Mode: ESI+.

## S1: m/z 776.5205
- 776.5189 | 100 = C42H76NNaO8P+ precursor
- 717.4433 | 20 = C39H67NaO8P+ loss of C3H9N
- 593.4531 | 11
- 146.9816 | 3 = C2H5NaO4P+
- 718.4438 | 3
- 184.0717 | 2
- 71.0842 | 2
- 86.0958 | 1 = C5H12N+
- 741.5938 | 1
- 594.4513 | 1
- 752.5128 | 1
- 712.7012 | 1
- 617.4521 | 1
- 71.0717 | 1
Interpretation: Lipid PC 34:4 (C42H76NO8P, [M+Na]+); chains and positions are not fixed. (p = 0.97).

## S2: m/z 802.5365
- 802.5344 | 100 = C44H78NNaO8P+ precursor
- 743.4599 | 17 = C41H69NaO8P+ loss of C3H9N
- 619.4665 | 8
- 744.4672 | 4 = C41H70NaO8P+•
- 146.9815 | 3 = C2H5NaO4P+
- 86.0959 | 3 = C5H12N+
- 778.5258 | 2
- 81.0698 | 2 = C6H9+
- 597.4823 | 1
- 184.0709 | 1
- 311.2599 | 1
- 518.2574 | 1
- 733.6089 | 1
- 411.1831 | 1
- 784.5753 | 1
- 547.2941 | 1
- 725.5439 | 1 = C42H78O7P+ loss of C2NNaO
- 770.4803 | 1
- 564.2500 | 1
- 779.5399 | 1
- 760.3368 | 1
- 546.2869 | 1
Interpretation: C44H78NNaO8P+; most likely C44H78NO8P as [M+Na]+. No structure assigned. Likely class: Glycerophospholipids. (p = 0.92).

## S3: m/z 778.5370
- 778.5347 | 100 = C42H78NNaO8P+ precursor
- 719.4606 | 14 = C39H69NaO8P+ loss of C3H9N
- 595.4708 | 6
- 146.9809 | 5 = C2H5NaO4P+
- 86.0963 | 4 = C5H12N+
- 720.4652 | 2
- 596.4695 | 1
- 573.4842 | 1
- 71.0730 | 1
- 184.0724 | 1
- 83.0859 | 1 = C6H11+
Interpretation: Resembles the [M+Na]+ spectrum of PC 34:1 (m/z 782.5670); the precursor differs by -H4. Ion C42H78NNaO8P+, neutral C42H78NO8P. Probably four fewer hydrogens (two more double bonds or rings); the site is not known.

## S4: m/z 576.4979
- 279.2304 | 100 = C18H31O2+
- 559.4693 | 28 = C36H63O4+ loss of NH3
- 81.0705 | 27 = C6H9+
- 95.0852 | 23 = C7H11+
- 123.1169 | 21 = C9H15+
- 67.0529 | 12
- 280.2349 | 11
- 541.4623 | 10 = C36H61O3+ loss of H2O + NH3
- 209.1502 | 9
- 243.2044 | 8
- 165.1241 | 7
- 137.1293 | 7
- 195.1364 | 6 = C12H19O2+
- 165.1638 | 6 = C12H21+
- 151.1495 | 6
- 233.2245 | 6 = C17H29+
- 97.1010 | 6 = C7H13+
- 261.2212 | 6 = C18H29O+
- 109.1016 | 5 = C8H13+
- 237.1806 | 5
- 83.0842 | 5
- 191.1393 | 5
- 149.1313 | 5 = C11H17+
- 447.3370 | 5
- 223.1689 | 4 = C14H23O2+
- 163.1502 | 4
- 46.0657 | 4
- 173.1289 | 4
- 145.0983 | 4
- 560.4745 | 4
- 251.1980 | 3
- 413.3389 | 3
- 473.0715 | 3
- 125.0918 | 3
- 434.3311 | 3
- 410.7744 | 3
Interpretation: C36H66NO4+; most likely C36H62O4 as [M+NH4]+. No structure assigned. (p = 0.95).
Structure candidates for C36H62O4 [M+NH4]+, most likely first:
CCCCCC=CCC=CCCCCCCCC(=O)OC(C=CC=CCCCCCCCC(=O)O)CCCCC: 0.15
CCCCCC=CCC=CCCCCCCCC(=O)OC(CC=CCC=CCCCCCCCC(=O)O)CCC: 0.10
FAHFA 18:2/18:2, CCCCCC=CCC=CCCCCCCCC(=O)OC(C=CCC=CCCCCC)CCCCCCC(=O)O: 0.07
not listed: 0.68

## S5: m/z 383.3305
- 383.3295 | 100 = C27H43O+ precursor
- 81.0700 | 11 = C6H9+
- 365.3190 | 3 = C27H41+ loss of H2O
- 95.0864 | 2
- 57.0701 | 2 = C4H9+
- 93.0703 | 2 = C7H9+
- 157.1013 | 2 = C12H13+
- 111.1163 | 1 = C8H15+
- 107.0498 | 1 = C7H7O+
- 215.1422 | 1 = C15H19O+
- 83.0848 | 1 = C6H11+
- 147.1153 | 1
- 247.2408 | 1 = C18H31+
- 131.0856 | 1 = C10H11+
- 301.2878 | 1 = C22H37+ loss of C5H6O
- 84.0884 | 1
- 151.1468 | 1 = C11H19+
- 55.0535 | 1 = C4H7+
- 121.0664 | 1
- 253.1959 | 1 = C19H25+
- 243.1790 | 1
- 163.1490 | 1
- 110.1027 | 1
- 97.1000 | 1 = C7H13+
- 117.0716 | 1
- 125.1311 | 1 = C9H17+
- 90.9772 | 1
- 109.1003 | 1 = C8H13+
- 79.0560 | 1
- 229.1566 | 1
- 138.1338 | 1
- 124.9575 | 1
- 85.0655 | 1 = C5H9O+
Interpretation: Composition C27H43O+; not identified further. Likely class: Steroids and steroid derivatives. (p = 0.99).

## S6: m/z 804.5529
- 804.5517 | 100 = C46H79NO8P+ precursor
- 184.0724 | 97 = C5H15NO4P+
Interpretation: Level 3: PC 38:7 | C46H78NO8P | [M+H]+. Sum composition; the individual chains are not resolved.

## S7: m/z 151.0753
- 67.0542 | 100 = C5H7+ loss of C4H4O2
- 95.0851 | 59 = C7H11+ loss of C2O2
- 151.0759 | 51 = C9H11O2+ precursor
- 123.0805 | 42 = C8H11O+ loss of CO
- 43.0177 | 37 = C2H3O+
- 55.0546 | 35 = C4H7+ loss of C5H4O2
- 108.0574 | 24 = C7H8O+•
- 69.0339 | 17 = C4H5O+ loss of C5H6O
- 105.0695 | 16 = C8H9+ loss of CH2O2
- 81.0709 | 13
- 93.0692 | 12 = C7H9+ loss of C2H2O2
- 45.0336 | 10 = C2H5O+
- 103.0527 | 10
- 53.0385 | 7 = C4H5+ loss of C5H6O2
- 65.0388 | 7 = C5H5+ loss of C4H6O2
- 79.0543 | 5 = C6H7+ loss of C3H4O2
- 80.0622 | 4
- 135.0121 | 4
- 95.0591 | 4
- 105.0330 | 4
- 107.0484 | 3
Interpretation: Composition C9H11O2+; not identified further. (p = 1.00).
Structure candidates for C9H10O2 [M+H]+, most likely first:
CC1=CC(=O)C(C)=C(C)C1=O: 0.09
CC=Cc1ccc(C)c(=O)o1 (in silico): 0.03
not listed: 0.88

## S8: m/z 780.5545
- 184.0730 | 100 = C5H15NO4P+
- 780.5539 | 99 = C44H79NO8P+ precursor
Interpretation: C44H79NO8P+; most likely C44H78NO8P as [M+H]+. No structure assigned. Likely class: Glycerophospholipids. (p = 1.00).

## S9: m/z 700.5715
- 682.5584 | 100 = C40H76NO7+ loss of H2O
- 520.5058 | 87 = C34H66NO2+
- 264.2670 | 55 = C18H34N+
- 502.4964 | 39 = C34H64NO+
- 184.0719 | 22
- 683.5632 | 21
- 521.5110 | 11
- 503.4966 | 9
- 265.2704 | 7
- 135.1163 | 5 = C10H15+
- 282.2794 | 5 = C18H36NO+
- 264.2338 | 4
- 82.0628 | 4
- 490.4942 | 4
- 226.9487 | 4
- 644.7164 | 3
- 504.5167 | 3
- 252.2700 | 3
- 149.1300 | 3
- 256.2658 | 3
- 60.0434 | 3
- 93.0718 | 3
- 428.8911 | 3
Interpretation: Head-group and chain ions give hexosylceramide: HexCer 18:1;O2/16:0, C40H77NO8, [M+H]+.

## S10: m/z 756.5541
- 184.0728 | 100 = C5H15NO4P+
- 756.5524 | 77 = C42H79NO8P+ precursor
Interpretation: C42H79NO8P+; most likely C42H78NO8P as [M+H]+. No structure assigned. Likely class: Glycerophospholipids. (p = 0.98).

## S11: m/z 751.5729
- 751.5723 | 100 = C41H81N2NaO6P+ precursor
- 692.4974 | 24 = C38H72NNaO6P+ loss of C3H9N
- 568.5046 | 8
- 693.4998 | 5
- 86.0963 | 4 = C5H12N+
- 146.9804 | 1
- 569.5121 | 1
Interpretation: Lipid SM 36:2;O2 (C41H81N2O6P, [M+Na]+); chains and positions are not fixed. (p = 0.97).

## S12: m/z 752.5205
- 752.5187 | 100 = C40H76NNaO8P+ precursor
- 693.4462 | 14 = C37H67NaO8P+ loss of C3H9N
- 569.4525 | 7
- 146.9805 | 5 = C2H5NaO4P+
- 694.4474 | 3
- 547.4678 | 3
- 86.0967 | 2 = C5H12N+
- 465.2397 | 1
- 71.0844 | 1 = C5H11+
- 123.1158 | 1 = C9H15+
- 71.0733 | 1
Interpretation: C40H76NNaO8P+; most likely C40H76NO8P as [M+Na]+. No structure assigned. Likely class: Glycerophospholipids. (p = 0.96).

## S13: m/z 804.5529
- 804.5490 | 100 = C46H79NO8P+ precursor
- 184.0726 | 77 = C5H15NO4P+
- 745.4664 | 4
- 621.4753 | 3
- 185.0760 | 3
Interpretation: PC 38:7, C46H78NO8P, [M+H]+; phosphatidylcholine by its class-specific fragments. Only the total of carbons and double bonds is known.

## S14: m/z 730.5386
- 184.0720 | 100 = C5H15NO4P+
- 730.5381 | 65 = C40H77NO8P+ precursor
Interpretation: Fragments are those of a phosphatidylcholine. Mass fits PC 32:2, C40H76NO8P, as [M+H]+.

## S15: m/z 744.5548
- 184.0727 | 100 = C5H15NO4P+
- 744.5533 | 77 = C41H79NO8P+ precursor
Interpretation: C41H79NO8P+; most likely C41H78NO8P as [M+H]+. No structure assigned. Likely class: Glycerophospholipids. (p = 1.00).

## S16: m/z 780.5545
- 184.0725 | 100 = C5H15NO4P+
- 780.5521 | 87 = C44H79NO8P+ precursor
- 118.1224 | 6 = C6H16NO+
- 185.0764 | 3
Interpretation: PC 36:5, C44H78NO8P, [M+H]+; phosphatidylcholine by its class-specific fragments. Sum composition; the individual chains are not resolved.

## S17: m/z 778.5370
- 184.0725 | 100 = C5H15NO4P+
- 778.5372 | 84 = C44H77NO8P+ precursor
- 185.0765 | 5
Interpretation: Lipid: PC 36:6 (C44H76NO8P, [M+H]+). Sum composition; the individual chains are not resolved.

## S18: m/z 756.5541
- 184.0729 | 100 = C5H15NO4P+
- 756.5528 | 83 = C42H79NO8P+ precursor
Interpretation: C42H79NO8P+; most likely C42H78NO8P as [M+H]+. No structure assigned. Likely class: Glycerophospholipids. (p = 0.95).

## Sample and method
Organism: Homo sapiens
Instrument: 6545 Q-TOF LC/MS
Study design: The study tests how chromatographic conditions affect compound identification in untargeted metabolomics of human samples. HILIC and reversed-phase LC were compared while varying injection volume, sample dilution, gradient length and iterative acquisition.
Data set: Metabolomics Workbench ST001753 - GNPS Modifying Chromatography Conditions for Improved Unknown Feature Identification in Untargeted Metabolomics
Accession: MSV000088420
